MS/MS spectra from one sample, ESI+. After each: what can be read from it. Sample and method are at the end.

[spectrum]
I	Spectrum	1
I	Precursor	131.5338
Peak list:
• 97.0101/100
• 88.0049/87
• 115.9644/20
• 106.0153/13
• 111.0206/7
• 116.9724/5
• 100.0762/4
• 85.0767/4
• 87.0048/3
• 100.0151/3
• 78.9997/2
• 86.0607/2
Unknown. Retention 385 s.

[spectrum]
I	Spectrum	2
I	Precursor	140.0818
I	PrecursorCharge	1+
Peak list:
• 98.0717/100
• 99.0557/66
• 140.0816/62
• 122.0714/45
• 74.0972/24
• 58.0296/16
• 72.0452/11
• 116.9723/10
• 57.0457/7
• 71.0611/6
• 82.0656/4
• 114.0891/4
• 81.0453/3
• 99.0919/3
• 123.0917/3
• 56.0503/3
The ion is C6H10N3O+. Class: Organonitrogen compounds. Retention 387 s.
Assigned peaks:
- 57.0457 C2H5N2+ (C4H5NO lost)
- 58.0296 C2H4NO+ (C4H6N2 lost)
- 71.0611 C3H7N2+ (C3H3NO lost)
- 72.0452 C3H6NO+ (C3H4N2 lost)
- 82.0656 C5H8N+ (CH2N2O lost)
- 98.0717 C4H8N3+ (C2H2O lost)
- 99.0557 C4H7N2O+ (C2H3N lost)
- 122.0714 C6H8N3+ (H2O lost)
- 140.0816 C6H10N3O+ precursor

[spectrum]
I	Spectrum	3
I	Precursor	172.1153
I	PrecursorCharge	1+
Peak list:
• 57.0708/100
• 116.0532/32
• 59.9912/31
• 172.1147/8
The ion is C9H18NS+. Class: Isothiocyanates. Retention 400 s.
Assigned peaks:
- 57.0708 C4H9+
- 59.9912 CH2NS+
- 116.0532 C5H10NS+ (C4H8 lost)
- 172.1147 C9H18NS+ precursor

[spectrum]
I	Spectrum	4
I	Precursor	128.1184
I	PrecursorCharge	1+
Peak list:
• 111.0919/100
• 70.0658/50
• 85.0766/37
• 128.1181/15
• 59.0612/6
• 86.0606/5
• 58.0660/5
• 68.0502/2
The ion is C6H14N3+. Retention 388 s.
Assigned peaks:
- 58.0660 C3H8N+ (C3H6N2 lost)
- 59.0612 C2H7N2+ (C4H7N lost)
- 70.0658 C4H8N+ (C2H6N2 lost)
- 85.0766 C4H9N2+ (C2H5N lost)
- 111.0919 C6H11N2+ (NH3 lost)
- 128.1181 C6H14N3+ precursor

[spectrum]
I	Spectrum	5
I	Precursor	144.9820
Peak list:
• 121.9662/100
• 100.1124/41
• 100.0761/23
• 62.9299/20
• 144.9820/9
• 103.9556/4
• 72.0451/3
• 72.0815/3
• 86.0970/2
Unassigned. Retention 388 s.

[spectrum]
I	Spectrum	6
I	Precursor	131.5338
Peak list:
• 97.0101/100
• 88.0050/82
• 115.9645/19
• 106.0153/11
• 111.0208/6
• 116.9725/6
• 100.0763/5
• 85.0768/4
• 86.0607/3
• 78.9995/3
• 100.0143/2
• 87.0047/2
No confident match or formula. Retention 393 s.

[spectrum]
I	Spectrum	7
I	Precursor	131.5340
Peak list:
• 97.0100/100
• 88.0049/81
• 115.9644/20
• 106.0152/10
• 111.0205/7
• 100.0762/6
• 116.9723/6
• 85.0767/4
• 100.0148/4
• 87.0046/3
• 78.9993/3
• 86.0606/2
Unassigned. Retention 391 s.

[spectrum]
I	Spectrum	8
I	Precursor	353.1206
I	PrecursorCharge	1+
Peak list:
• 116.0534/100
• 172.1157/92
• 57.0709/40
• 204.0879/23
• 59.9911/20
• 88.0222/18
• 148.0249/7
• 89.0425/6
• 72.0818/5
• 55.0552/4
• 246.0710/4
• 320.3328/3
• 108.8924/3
No confident match or formula. Retention 393 s.

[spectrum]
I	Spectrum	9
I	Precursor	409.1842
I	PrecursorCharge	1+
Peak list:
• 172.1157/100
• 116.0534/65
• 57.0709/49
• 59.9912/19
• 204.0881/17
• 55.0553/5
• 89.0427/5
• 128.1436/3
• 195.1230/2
No annotation. Retention 399 s.

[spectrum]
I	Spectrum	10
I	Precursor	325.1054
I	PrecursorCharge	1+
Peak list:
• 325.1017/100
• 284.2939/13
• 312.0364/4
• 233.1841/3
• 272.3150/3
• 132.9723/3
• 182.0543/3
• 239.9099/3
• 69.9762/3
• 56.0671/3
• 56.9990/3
No annotation. Retention 397 s.

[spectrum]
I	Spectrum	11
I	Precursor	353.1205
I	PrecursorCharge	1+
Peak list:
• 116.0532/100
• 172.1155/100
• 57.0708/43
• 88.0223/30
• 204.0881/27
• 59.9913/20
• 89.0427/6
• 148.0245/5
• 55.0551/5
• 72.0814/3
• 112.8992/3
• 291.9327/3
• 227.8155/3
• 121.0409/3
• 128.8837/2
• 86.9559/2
No annotation. Retention 395 s.

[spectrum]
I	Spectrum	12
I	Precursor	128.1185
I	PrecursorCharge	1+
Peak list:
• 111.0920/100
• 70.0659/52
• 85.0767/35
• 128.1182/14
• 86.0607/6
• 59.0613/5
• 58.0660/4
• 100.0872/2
Ion C6H14N3+, likely [M+H]+ of C6H13N3; structure open. Retention 383 s.
Candidates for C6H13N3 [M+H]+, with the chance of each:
- 2-(2-methyl-4,5-dihydroimidazol-1-yl)ethanamine, CC1=NCCN1CCN 23%
- (2-methyl-1,4,5,6-tetrahydropyrimidin-6-yl)methanamine, CC1=NCCC(CN)N1 6%
- 2,6-dimethyl-1,4,5,6-tetrahydropyrimidin-4-amine, CC1=NC(N)CC(C)N1 4%
- something else 67%
Assigned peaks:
- 58.0660 C3H8N+ (C3H6N2 lost)
- 59.0613 C2H7N2+ (C4H7N lost)
- 70.0659 C4H8N+ (C2H6N2 lost)
- 85.0767 C4H9N2+ (C2H5N lost)
- 111.0920 C6H11N2+ (NH3 lost)
- 128.1182 C6H14N3+ precursor

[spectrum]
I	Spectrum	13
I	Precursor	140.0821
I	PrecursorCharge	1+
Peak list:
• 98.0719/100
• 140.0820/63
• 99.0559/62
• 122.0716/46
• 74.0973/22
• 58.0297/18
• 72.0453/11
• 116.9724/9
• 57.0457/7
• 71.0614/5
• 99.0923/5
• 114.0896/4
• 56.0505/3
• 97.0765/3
The ion is C6H10N3O+. Class: Organonitrogen compounds. Retention 401 s.
Assigned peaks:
- 57.0457 C2H5N2+ (C4H5NO lost)
- 58.0297 C2H4NO+ (C4H6N2 lost)
- 71.0614 C3H7N2+ (C3H3NO lost)
- 72.0453 C3H6NO+ (C3H4N2 lost)
- 98.0719 C4H8N3+ (C2H2O lost)
- 99.0559 C4H7N2O+ (C2H3N lost)
- 122.0716 C6H8N3+ (H2O lost)
- 140.0820 C6H10N3O+ precursor

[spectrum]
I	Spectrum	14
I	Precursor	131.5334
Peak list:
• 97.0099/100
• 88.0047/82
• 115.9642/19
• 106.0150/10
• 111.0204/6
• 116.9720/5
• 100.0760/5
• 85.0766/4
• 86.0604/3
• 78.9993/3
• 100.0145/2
Unassigned. Retention 388 s.

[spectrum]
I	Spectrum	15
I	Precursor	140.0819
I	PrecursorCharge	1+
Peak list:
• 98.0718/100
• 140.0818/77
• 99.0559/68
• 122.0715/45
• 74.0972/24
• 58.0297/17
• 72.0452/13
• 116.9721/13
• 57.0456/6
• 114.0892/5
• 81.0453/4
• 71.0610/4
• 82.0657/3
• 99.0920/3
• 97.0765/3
The ion is C6H10N3O+. Class: Organonitrogen compounds. Retention 395 s.
Assigned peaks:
- 57.0456 C2H5N2+ (C4H5NO lost)
- 58.0297 C2H4NO+ (C4H6N2 lost)
- 71.0610 C3H7N2+ (C3H3NO lost)
- 72.0452 C3H6NO+ (C3H4N2 lost)
- 81.0453 C4H5N2+ (C2H5NO lost)
- 98.0718 C4H8N3+ (C2H2O lost)
- 99.0559 C4H7N2O+ (C2H3N lost)
- 122.0715 C6H8N3+ (H2O lost)
- 140.0818 C6H10N3O+ precursor

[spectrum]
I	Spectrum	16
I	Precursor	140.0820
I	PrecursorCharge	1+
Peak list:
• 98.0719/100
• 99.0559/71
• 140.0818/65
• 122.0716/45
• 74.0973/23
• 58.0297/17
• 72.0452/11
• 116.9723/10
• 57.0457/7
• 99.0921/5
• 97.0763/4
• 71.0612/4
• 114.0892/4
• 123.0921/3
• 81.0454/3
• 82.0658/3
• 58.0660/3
The ion is C6H10N3O+. Class: Organonitrogen compounds. Retention 398 s.
Assigned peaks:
- 57.0457 C2H5N2+ (C4H5NO lost)
- 58.0297 C2H4NO+ (C4H6N2 lost)
- 72.0452 C3H6NO+ (C3H4N2 lost)
- 98.0719 C4H8N3+ (C2H2O lost)
- 99.0559 C4H7N2O+ (C2H3N lost)
- 122.0716 C6H8N3+ (H2O lost)
- 140.0818 C6H10N3O+ precursor

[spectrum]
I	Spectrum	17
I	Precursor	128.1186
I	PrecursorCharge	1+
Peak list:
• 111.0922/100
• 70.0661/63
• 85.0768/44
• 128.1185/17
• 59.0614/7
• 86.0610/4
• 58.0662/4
Ion C6H14N3+, likely [M+H]+ of C6H13N3; structure open. Retention 401 s.
Candidates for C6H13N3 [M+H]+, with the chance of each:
- 2-(2-methyl-4,5-dihydroimidazol-1-yl)ethanamine, CC1=NCCN1CCN 23%
- (2-methyl-1,4,5,6-tetrahydropyrimidin-6-yl)methanamine, CC1=NCCC(CN)N1 6%
- 2,6-dimethyl-1,4,5,6-tetrahydropyrimidin-4-amine, CC1=NC(N)CC(C)N1 4%
- something else 67%
Assigned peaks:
- 59.0614 C2H7N2+ (C4H7N lost)
- 70.0661 C4H8N+ (C2H6N2 lost)
- 85.0768 C4H9N2+ (C2H5N lost)
- 111.0922 C6H11N2+ (NH3 lost)
- 128.1185 C6H14N3+ precursor

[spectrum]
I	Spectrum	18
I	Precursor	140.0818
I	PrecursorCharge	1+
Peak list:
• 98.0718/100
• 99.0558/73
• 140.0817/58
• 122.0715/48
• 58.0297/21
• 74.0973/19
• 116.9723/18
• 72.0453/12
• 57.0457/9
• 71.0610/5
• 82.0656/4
The ion is C6H10N3O+. Class: Organonitrogen compounds. Retention 384 s.
Assigned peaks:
- 57.0457 C2H5N2+ (C4H5NO lost)
- 58.0297 C2H4NO+ (C4H6N2 lost)
- 71.0610 C3H7N2+ (C3H3NO lost)
- 72.0453 C3H6NO+ (C3H4N2 lost)
- 98.0718 C4H8N3+ (C2H2O lost)
- 99.0558 C4H7N2O+ (C2H3N lost)
- 122.0715 C6H8N3+ (H2O lost)
- 140.0817 C6H10N3O+ precursor

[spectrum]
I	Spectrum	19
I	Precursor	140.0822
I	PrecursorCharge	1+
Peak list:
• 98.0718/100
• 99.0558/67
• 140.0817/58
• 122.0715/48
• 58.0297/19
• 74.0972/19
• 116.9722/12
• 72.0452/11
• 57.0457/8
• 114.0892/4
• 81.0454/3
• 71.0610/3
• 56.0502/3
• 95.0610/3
The ion is C6H10N3O+. Class: Organonitrogen compounds. Retention 392 s.
Assigned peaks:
- 57.0457 C2H5N2+ (C4H5NO lost)
- 58.0297 C2H4NO+ (C4H6N2 lost)
- 72.0452 C3H6NO+ (C3H4N2 lost)
- 98.0718 C4H8N3+ (C2H2O lost)
- 99.0558 C4H7N2O+ (C2H3N lost)
- 122.0715 C6H8N3+ (H2O lost)
- 140.0817 C6H10N3O+ precursor

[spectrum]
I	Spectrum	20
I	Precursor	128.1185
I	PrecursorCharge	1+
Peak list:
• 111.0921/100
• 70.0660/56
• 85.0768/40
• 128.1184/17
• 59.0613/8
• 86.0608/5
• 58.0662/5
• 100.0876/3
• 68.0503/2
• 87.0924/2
Ion C6H14N3+, likely [M+H]+ of C6H13N3; structure open. Retention 396 s.
Candidates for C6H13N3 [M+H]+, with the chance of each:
- 2-(2-methyl-4,5-dihydroimidazol-1-yl)ethanamine, CC1=NCCN1CCN 23%
- (2-methyl-1,4,5,6-tetrahydropyrimidin-6-yl)methanamine, CC1=NCCC(CN)N1 6%
- 2,6-dimethyl-1,4,5,6-tetrahydropyrimidin-4-amine, CC1=NC(N)CC(C)N1 4%
- something else 67%
Assigned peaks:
- 58.0662 C3H8N+ (C3H6N2 lost)
- 59.0613 C2H7N2+ (C4H7N lost)
- 70.0660 C4H8N+ (C2H6N2 lost)
- 85.0768 C4H9N2+ (C2H5N lost)
- 111.0921 C6H11N2+ (NH3 lost)
- 128.1184 C6H14N3+ precursor

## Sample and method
Source: Mallotus paniculatus
Mass spectrometer: Q Exactive
Run details: extract: ethyl acetate (100%); method: Q Exactive, reverse phase C18, ESI positive; material: leaves
Data set: sdiv ecometabolomics toydataset
Tags: ecometabolomics
Repository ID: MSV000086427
